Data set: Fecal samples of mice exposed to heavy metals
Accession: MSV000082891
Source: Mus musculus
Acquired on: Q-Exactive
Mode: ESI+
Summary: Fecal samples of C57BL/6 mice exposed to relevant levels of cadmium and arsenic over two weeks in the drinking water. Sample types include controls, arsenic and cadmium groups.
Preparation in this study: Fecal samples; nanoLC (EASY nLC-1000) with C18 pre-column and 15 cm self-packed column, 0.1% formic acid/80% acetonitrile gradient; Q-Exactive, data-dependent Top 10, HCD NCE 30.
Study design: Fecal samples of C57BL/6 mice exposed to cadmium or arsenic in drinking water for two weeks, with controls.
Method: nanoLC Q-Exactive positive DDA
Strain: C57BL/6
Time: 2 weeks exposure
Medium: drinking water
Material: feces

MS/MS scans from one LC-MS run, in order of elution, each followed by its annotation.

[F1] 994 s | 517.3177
111.081 (38), 121.102 (30, C9H13+), 161.133 (29, C12H17+), 173.133 (53, C13H17+), 175.149 (100, C13H19+), 187.149 (47, C14H19+), 191.144 (27, C13H19O+), 215.144 (32, C15H19O+), 221.154 (34, C14H21O2+), 233.154 (33, C15H21O2+), 407.296 (53, C28H39O2+), 425.308 (36), 435.292 (39, C29H39O3+ (CH6O4 lost)), 453.303 (27, C29H41O4+ (CH2O2 + H2O lost))
Assignment: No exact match. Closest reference: ilexgeninA, CC1CCC2(C(=O)O)CCC3(C)C(=CCC4C5(C)CCC(O)C(C)(C(=O)O)C5CCC43C)C2C1(C)O ([M+H]+ 503.3367), shifted by +13.9793 (+O -H2). So [M+H]+ of C30H44O7. The scaffold is a hypothesis.

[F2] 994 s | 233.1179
95.086 (6, C7H11+), 107.086 (7, C8H11+), 119.086 (8, C9H11+), 133.102 (7, C10H13+), 135.081 (11, C9H11O+ (C5H6O2 lost)), 149.097 (7, C10H13O+ (C4H4O2 lost)), 159.117 (15, C12H15+ (C2H2O3 lost)), 161.133 (24, C12H17+ (C2O3 lost)), 177.128 (11, C12H17O+ (C2O2 lost)), 187.112 (42, C13H15O+ (CH2O2 lost)), 187.148 (8), 189.128 (10, C13H17O+ (CO2 lost)), 205.123 (100, C13H17O2+ (CO lost)), 233.118 (35, C14H17O3+ precursor)
Assignment: Composition C14H17O3+; not identified further.

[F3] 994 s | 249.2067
57.071 (17, C4H9+), 59.050 (100, C3H7O+), 81.071 (4), 93.071 (7, C7H9+), 95.086 (3), 107.086 (3), 115.112 (6, C7H15O+), 117.091 (4), 121.102 (3), 137.060 (9), 161.097 (11), 189.164 (3), 203.144 (3), 231.138 (5)
Assignment: C13H29O4+; most likely C13H28O4 as [M+H]+. No structure assigned. Likely class: Organooxygen compounds.
Ranked candidates for C13H28O4 [M+H]+: 6% 2-[2-(2-butoxypropoxy)propoxy]propan-1-ol, CCCCOC(C)COC(C)COC(C)CO; 6% 3-[3-(3-butoxypropoxy)propoxy]propan-1-ol, CCCCOCCCOCCCOCCCO; 88% other

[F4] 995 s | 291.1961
81.071 (8, C6H9+), 95.086 (7, C7H11+), 107.086 (5, C8H11+), 137.060 (74, C8H9O2+), 149.060 (6, C9H9O2+), 151.112 (5, C10H15O+), 163.076 (26, C10H11O2+), 177.092 (100, C11H13O2+), 189.092 (14, C12H13O2+), 191.107 (9, C12H15O2+), 201.092 (7), 247.170 (5, C16H23O2+ (C2H4O lost)), 257.154 (19, C17H21O2+ (CH6O lost)), 275.202 (6)
Assignment: C18H27O3+; most likely C18H26O3 as [M+H]+. No structure assigned. Likely class: Prenol lipids.

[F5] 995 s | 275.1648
81.071 (8, C6H9+), 95.086 (8, C7H11+), 109.102 (6, C8H13+), 137.060 (38, C8H9O2+), 147.117 (6, C11H15+), 149.060 (9, C9H9O2+), 163.076 (25, C10H11O2+), 175.076 (7, C11H11O2+), 177.092 (100, C11H13O2+ (C6H10O lost)), 189.092 (13, C12H13O2+ (C5H10O lost)), 191.107 (8, C12H15O2+ (C5H8O lost)), 201.092 (9, C13H13O2+ (C4H10O lost)), 257.154 (15, C17H21O2+ (H2O lost)), 275.165 (8, C17H23O3+ precursor)
Assignment: Composition C17H23O3+; not identified further.

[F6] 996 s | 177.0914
59.050 (15, C3H7O+), 69.071 (6, C5H9+), 93.071 (4, C7H9+ (C4H4O2 lost)), 95.086 (5, C7H11+ (C4H2O2 lost)), 107.086 (5, C8H11+ (C3H2O2 lost)), 121.065 (8, C8H9O+ (C3H4O lost)), 121.102 (7, C9H13+ (C2O2 lost)), 131.086 (7, C10H11+ (CH2O2 lost)), 145.029 (10), 149.024 (10), 149.097 (14, C10H13O+ (CO lost)), 159.081 (15, C11H11O+ (H2O lost)), 159.117 (7), 177.092 (100, C11H13O2+ precursor)
Assignment: Composition C11H13O2+; not identified further. May be an in-source fragment of F4.

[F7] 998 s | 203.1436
69.071 (17, C5H9+), 81.071 (14, C6H9+), 93.071 (13, C7H9+), 95.086 (18, C7H11+), 107.086 (21, C8H11+ (C6H8O lost)), 109.102 (13, C8H13+ (C6H6O lost)), 119.086 (23, C9H11+ (C5H8O lost)), 121.102 (19, C9H13+ (C5H6O lost)), 133.102 (13, C10H13+ (C4H6O lost)), 139.112 (14, C9H15O+ (C5H4 lost)), 161.097 (22, C11H13O+ (C3H6 lost)), 175.149 (13, C13H19+ (CO lost)), 185.133 (20, C14H17+ (H2O lost)), 203.144 (100, C14H19O+ precursor)
Assignment: Composition C14H19O+; not identified further.

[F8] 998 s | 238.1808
57.071 (100, C4H9+), 93.071 (22, C7H9+), 95.086 (10, C7H11+), 119.086 (19, C9H11+), 121.102 (11, C9H13+), 123.081 (14, C8H11O+), 137.096 (18, C9H13O+), 151.076 (18, C9H11O2+ (C5H13N lost)), 161.133 (9, C12H17+ (C2H7NO2 lost)), 165.091 (76, C10H13O2+ (C4H11N lost)), 175.149 (13, C13H19+ (CH5NO2 lost)), 185.133 (15, C14H17+ (2 H2O + NH3 lost)), 203.144 (25, C14H19O+ (H2O + NH3 lost)), 221.154 (62, C14H21O2+ (NH3 lost))
Assignment: Composition C14H24NO2+; not identified further.

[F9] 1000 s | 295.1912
81.071 (14, C6H9+), 93.071 (9, C7H9+), 95.086 (12, C7H11+), 99.081 (10, C6H11O+), 109.102 (9, C8H13+), 121.102 (11, C9H13+), 123.045 (100, C7H7O2+), 135.117 (11, C10H15+), 137.060 (25, C8H9O2+), 151.112 (15, C10H15O+), 163.076 (15, C10H11O2+), 249.186 (18, C16H25O2+ (CH2O2 lost)), 277.180 (81, C17H25O3+ (H2O lost)), 277.216 (29)
Assignment: C17H27O4+; most likely C17H26O4 as [M+H]+. No structure assigned.
Ranked candidates for C17H26O4 [M+H]+: 17% O=C(O)CCCCCCCCCCc1cc(O)cc(O)c1 (in silico); 8% 11-(3,4-dihydroxyphenyl)undecanoic acid, O=C(O)CCCCCCCCCCc1ccc(O)c(O)c1; 75% other

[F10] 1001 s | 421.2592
93.071 (7, C7H9+), 95.086 (30, C7H11+), 116.071 (9), 121.102 (4, C9H13+), 139.076 (8, C8H11O2+), 193.098 (5), 199.149 (10, C15H19+), 201.164 (10, C15H21+), 245.155 (5, C16H21O2+), 278.187 (22), 293.228 (6, C22H29+), 321.222 (20, C23H29O+), 339.233 (100, C23H31O2+ (CH6O4 lost)), 357.243 (42, C23H33O3+ (CH2O2 + H2O lost))
Assignment: C24H37O6+; most likely C24H36O6 as [M+H]+. No structure assigned. Likely class: Steroids and steroid derivatives.

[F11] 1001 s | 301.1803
81.071 (5, C6H9+), 93.070 (5, C7H9+), 95.086 (5, C7H11+), 107.086 (6, C8H11+), 109.102 (7, C8H13+), 125.097 (9, C8H13O+), 137.096 (5, C9H13O+), 149.097 (10, C10H13O+), 165.092 (100, C10H13O2+), 177.091 (6, C11H13O2+), 189.092 (7, C12H13O2+), 203.107 (18, C13H15O2+ (C6H10O lost)), 283.170 (25, C19H23O2+ (H2O lost)), 301.182 (15, C19H25O3+ precursor)
Assignment: Composition C19H25O3+; not identified further.

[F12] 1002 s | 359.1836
81.071 (6, C6H9+), 85.066 (5, C5H9O+), 93.071 (4, C7H9+), 95.086 (7, C7H11+), 107.086 (4, C8H11+), 109.065 (11, C7H9O+), 109.102 (6, C8H13+), 111.081 (13, C7H11O+), 121.102 (6, C9H13+), 135.118 (4, C10H15+), 149.133 (5, C11H17+), 305.248 (5), 341.173 (18, C19H26NaO4+ (H2O lost)), 359.184 (100, C19H28NaO5+ precursor)
Assignment: C19H28NaO5+; most likely C19H28O5 as [M+Na]+. No structure assigned.

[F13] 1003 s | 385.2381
123.081 (43, C8H11O+), 135.117 (61, C10H15+), 151.112 (84, C10H15O+), 169.087 (79, C9H13O3+), 179.107 (81, C11H15O2+), 203.144 (70, C14H19O+), 213.128 (53, C15H17O+), 221.154 (100, C14H21O2+), 231.139 (50, C15H19O2+), 263.165 (64, C16H23O3+), 303.197 (81, C19H27O3+ (C5H6O lost)), 349.204 (52), 367.228 (57, C24H31O3+ (H2O lost)), 385.239 (92, C24H33O4+ precursor)
Assignment: Composition C24H33O4+; not identified further.

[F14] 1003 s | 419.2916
70.066 (23, C4H8N+), 71.087 (35, C5H11+), 107.086 (21, C8H11+), 114.092 (100, C6H12NO+), 121.102 (37, C9H13+), 131.118 (58, C6H15N2O+), 149.024 (58, C8H5O3+), 151.076 (21, C9H11O2+), 225.165 (33, C17H21+), 243.175 (39, C17H23O+), 253.159 (52), 271.171 (39, C18H23O2+), 342.244 (30, C22H32NO2+ (C2H7NO2 lost)), 401.281 (89, C24H37N2O3+ (H2O lost))
Assignment: Composition C24H39N2O4+; not identified further.

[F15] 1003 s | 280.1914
57.071 (100, C4H9+), 60.045 (16, C2H6NO+), 81.071 (8, C6H9+), 95.086 (11, C7H11+), 109.102 (5, C8H13+), 121.102 (5, C9H13+), 123.081 (5, C8H11O+), 137.097 (7, C9H13O+), 149.024 (19, C8H5O3+), 150.027 (18), 151.076 (13, C9H11O2+), 165.092 (66, C10H13O2+), 221.154 (19, C14H21O2+ (C2H5NO lost)), 263.165 (9, C16H23O3+ (NH3 lost))
Assignment: Composition C16H26NO3+; not identified further.

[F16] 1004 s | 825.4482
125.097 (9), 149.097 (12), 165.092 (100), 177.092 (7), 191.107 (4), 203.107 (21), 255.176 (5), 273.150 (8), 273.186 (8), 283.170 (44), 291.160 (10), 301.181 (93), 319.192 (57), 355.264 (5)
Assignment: No annotation.

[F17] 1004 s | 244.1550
57.071 (24, C4H9+), 71.087 (3), 81.071 (2), 85.066 (25, C5H9O+), 86.097 (100, C5H12N+), 95.086 (2), 109.102 (2), 121.102 (3), 123.117 (2), 132.102 (27, C6H14NO2+), 185.097 (23), 198.150 (16, C11H20NO2+ (CH2O2 lost)), 203.108 (2), 209.155 (2)
Assignment: Composition C12H22NO4+; not identified further. Likely class: Carboxylic acids and derivatives.

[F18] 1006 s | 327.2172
81.071 (60, C6H9+), 89.060 (53), 93.071 (42, C7H9+), 95.086 (61, C7H11+), 98.985 (65), 107.086 (42, C8H11+), 109.102 (54, C8H13+), 121.102 (80, C9H13+), 123.081 (47, C8H11O+), 133.102 (43, C10H13+), 135.117 (51, C10H15+), 263.201 (64, C17H27O2+ (CH2O2 + H2O lost)), 273.186 (81, C18H25O2+ (3 H2O lost)), 291.197 (100, C18H27O3+ (2 H2O lost))
Assignment: C18H31O5+; most likely C18H30O5 as [M+H]+. No structure assigned.

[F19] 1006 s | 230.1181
67.055 (6, C5H7+), 95.050 (15, C6H7O+), 95.086 (4), 107.086 (2), 109.102 (2), 111.081 (3), 117.058 (5), 118.066 (10, C8H8N+), 135.117 (3), 169.089 (7), 184.113 (100, C13H14N+ (CH2O2 lost)), 185.116 (3), 212.108 (37, C14H14NO+ (H2O lost)), 230.118 (14, C14H16NO2+ precursor)
Assignment: C14H16NO2+; most likely C14H15NO2 as [M+H]+. No structure assigned. Likely class: Indoles and derivatives.
Ranked candidates for C14H15NO2 [M+H]+: 7% CC1(C)CC1(C(=O)O)c1c[nH]c2ccccc12; 4% CC1(C)CC1(C(=O)O)c1cc2ccccc2[nH]1; 89% other

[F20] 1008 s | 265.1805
67.055 (26, C5H7+), 81.071 (42, C6H9+), 95.086 (44, C7H11+), 107.086 (29, C8H11+), 109.102 (28, C8H13+), 123.081 (35, C8H11O+), 137.097 (26, C9H13O+), 145.102 (25, C11H13+), 149.097 (42, C10H13O+), 151.112 (40, C10H15O+), 209.117 (28, C12H17O3+ (C4H8 lost)), 229.159 (25, C16H21O+ (2 H2O lost)), 247.170 (71, C16H23O2+ (H2O lost)), 265.181 (100, C16H25O3+ precursor)
Assignment: Composition C16H25O3+; not identified further.

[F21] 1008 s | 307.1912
93.071 (28, C7H9+), 95.086 (34, C7H11+), 109.101 (30, C8H13+), 111.081 (59, C7H11O+), 121.102 (35, C9H13+), 123.081 (31, C8H11O+), 133.102 (26, C10H13+), 163.112 (59, C11H15O+), 205.123 (29, C13H17O2+), 237.113 (26, C13H17O4+ (C5H10 lost)), 271.171 (43, C18H23O2+ (2 H2O lost)), 289.181 (87, C18H25O3+ (H2O lost)), 289.217 (52), 307.191 (100, C18H27O4+ precursor)
Assignment: Composition C18H27O4+; not identified further.

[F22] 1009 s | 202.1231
55.055 (1), 57.071 (38, C4H9+), 69.071 (3, C5H9+), 81.071 (1), 83.086 (3, C6H11+), 85.066 (31, C5H9O+), 95.086 (5, C7H11+), 97.065 (1), 109.102 (4, C8H13+ (C5H3NO lost)), 119.086 (2), 146.097 (5, C10H12N+ (C3H4O lost)), 160.076 (1), 160.112 (1), 202.123 (100, C13H16NO+ precursor)
Assignment: C13H16NO+; most likely C13H15NO as [M+H]+. No structure assigned.

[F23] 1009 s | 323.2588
69.071 (29, C5H9+), 81.071 (49, C6H9+), 83.086 (36, C6H11+), 93.071 (31, C7H9+), 95.086 (67, C7H11+), 107.086 (31, C8H11+), 109.065 (30, C7H9O+), 109.102 (51, C8H13+), 111.045 (100, C6H7O2+), 111.081 (52, C7H11O+), 121.102 (43, C9H13+), 123.081 (36, C8H11O+), 123.117 (31, C9H15+), 149.133 (30, C11H17+)
Assignment: Composition C20H35O3+; not identified further.

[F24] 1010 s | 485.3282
95.086 (68, C7H11+), 107.086 (52, C8H11+), 119.086 (66, C9H11+), 121.102 (48, C9H13+), 133.102 (55, C10H13+), 145.102 (59, C11H13+), 147.117 (57, C11H15+), 159.117 (87, C12H15+), 161.133 (49, C12H17+), 173.133 (82, C13H17+), 175.149 (79, C13H19+), 187.149 (73, C14H19+), 201.165 (100, C15H21+), 219.139 (49, C14H19O2+)
Assignment: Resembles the [M+H]+ spectrum of ilexgeninA (CC1CCC2(C(=O)O)CCC3(C)C(=CCC4C5(C)CCC(O)C(C)(C(=O)O)C5CCC43C)C2C1(C)O, m/z 503.3367); the precursor differs by -H2O. Ion formula C30H45O5+. Most simply water lost: an anhydro form, or an in-source dehydration ion of the same compound, position undetermined. The link is tentative.

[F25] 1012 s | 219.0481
53.040 (7, C4H5+), 57.071 (4), 69.071 (2), 77.039 (11, C6H5+), 95.050 (47, C6H7O+), 105.045 (22), 109.102 (2), 121.102 (2), 127.112 (2), 141.001 (100, C6H5O2S+ (C6H6 lost)), 159.117 (3), 173.134 (2), 201.129 (3), 219.048 (81, C12H11O2S+ precursor)
Assignment: C12H11O2S+; most likely C12H10O2S as [M+H]+. No structure assigned. Likely class: Benzene and substituted derivatives.
Ranked candidates for C12H10O2S [M+H]+: 44% Diphenylsulfone, O=S(=O)(c1ccccc1)c1ccccc1; 56% other

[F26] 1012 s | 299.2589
67.055 (43, C5H7+), 69.071 (94, C5H9+), 81.071 (77, C6H9+), 83.086 (93, C6H11+), 95.086 (91, C7H11+), 97.102 (100, C7H13+), 107.086 (38, C8H11+), 109.102 (66, C8H13+), 111.117 (42, C8H15+), 121.102 (49, C9H13+), 123.117 (40, C9H15+), 135.117 (37, C10H15+), 147.117 (36, C11H15+), 149.133 (39, C11H17+)
Assignment: Composition C18H35O3+; not identified further.

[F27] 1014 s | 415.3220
81.071 (25, C6H9+), 95.086 (34, C7H11+), 97.102 (36, C7H13+), 107.086 (27, C8H11+), 119.086 (21, C9H11+), 121.102 (21, C9H13+), 133.102 (21, C10H13+), 135.117 (21, C10H15+), 159.117 (25, C12H15+), 187.149 (21, C14H19+), 213.165 (45, C16H21+), 254.204 (27, C19H26+•), 255.212 (98, C19H27+), 397.311 (100, C27H41O2+ (H2O lost))
Assignment: Composition C27H43O3+; not identified further. Likely class: Steroids and steroid derivatives.

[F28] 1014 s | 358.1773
81.071 (40, C6H9+), 95.086 (34, C7H11+), 121.102 (30, C9H13+), 135.117 (48, C10H15+), 147.117 (35, C11H15+), 149.133 (33, C11H17+), 161.133 (51, C12H17+), 175.149 (41, C13H19+), 193.098 (75, C10H13N2O2+), 195.139 (29, C12H19O2+), 201.165 (31, C15H21+), 215.180 (40, C16H23+), 312.172 (38, C18H22N3O2+ (CH2O2 lost)), 358.177 (100, C19H24N3O4+ precursor)
Assignment: Level 4: C19H23N3O4 | [M+H]+.

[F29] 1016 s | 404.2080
69.034 (11, C4H5O+), 81.034 (2), 83.050 (3), 85.029 (2), 93.071 (5, C7H9+), 105.071 (100, C8H9+), 111.045 (4, C6H7O2+), 119.050 (2), 121.065 (47, C8H9O+), 129.055 (8, C6H9O3+), 147.066 (6, C6H11O4+), 369.243 (2)
Assignment: C22H30NO6+; most likely C22H26O6 as [M+NH4]+. No structure assigned.
Ranked candidates for C22H26O6 [M+NH4]+: 47% Cc1ccc(C2OC3COC(c4ccc(C)cc4)OC3C(C(O)CO)O2)cc1; 9% Cc1ccc(C2OCC(C(O)C(O)C3COC(c4ccc(C)cc4)O3)O2)cc1; 4% Cc1ccccc1C1OC2COC(c3ccccc3C)OC2C(C(O)CO)O1; 3% Cc1ccc(C2OCC(C3OC(c4ccc(C)cc4)OC3C(O)CO)O2)cc1; 37% other

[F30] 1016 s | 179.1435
57.071 (21, C4H9+), 59.050 (35, C3H7O+), 81.071 (34, C6H9+ (C6H10O lost)), 91.055 (17, C7H7+ (C5H12O lost)), 95.086 (76, C7H11+ (C5H8O lost)), 105.071 (20, C8H9+ (C4H10O lost)), 109.102 (18, C8H13+ (C4H6O lost)), 119.086 (66, C9H11+ (C3H8O lost)), 121.102 (33, C9H13+ (C3H6O lost)), 133.102 (32, C10H13+ (C2H6O lost)), 137.097 (24, C9H13O+ (C3H6 lost)), 161.097 (41), 161.133 (51, C12H17+ (H2O lost)), 179.144 (100, C12H19O+ precursor)
Assignment: Composition C12H19O+; not identified further.
